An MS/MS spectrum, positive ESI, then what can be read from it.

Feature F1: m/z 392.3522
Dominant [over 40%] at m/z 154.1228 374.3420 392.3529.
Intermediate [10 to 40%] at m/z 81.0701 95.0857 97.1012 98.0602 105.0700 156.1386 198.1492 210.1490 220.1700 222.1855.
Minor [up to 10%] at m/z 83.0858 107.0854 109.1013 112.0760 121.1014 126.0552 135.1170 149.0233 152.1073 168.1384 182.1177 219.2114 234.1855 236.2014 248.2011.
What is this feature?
Composition C25H46NO2+; not identified further. Retention 7.3 min.
Fragment ions: 81.0701 = C6H9+ | 83.0858 = C6H11+ | 95.0857 = C7H11+ | 97.1012 = C7H13+ | 98.0602 = C5H8NO+ | 105.0700 = C8H9+ | 107.0854 = C8H11+ | 109.1013 = C8H13+ | 112.0760 = C6H10NO+ | 121.1014 = C9H13+ | 126.0552 = C6H8NO2+ | 135.1170 = C10H15+ | 152.1073 = C9H14NO+ | 154.1228 = C9H16NO+ | 156.1386 = C9H18NO+ | 168.1384 = C10H18NO+ | 182.1177 = C10H16NO2+ | 198.1492 = C11H20NO2+ | 210.1490 = C12H20NO2+ | 219.2114 = C16H27+ | 220.1700 = C14H22NO+ | 222.1855 = C14H24NO+ | 234.1855 = C15H24NO+ | 236.2014 = C15H26NO+ | 248.2011 = C16H26NO+ | 374.3420 = C25H44NO+ (loss of H2O) | 392.3529 = C25H46NO2+ (precursor)

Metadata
Sample origin: Homo sapiens
Instrument: Q Exactive
Method: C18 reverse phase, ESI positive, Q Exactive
Extract: methanol-water (1:1)
Clinical group: no disease reported
Material: tooth powder
Study: phase2 1000 teeth
Tags: Teeth, Stains
Repository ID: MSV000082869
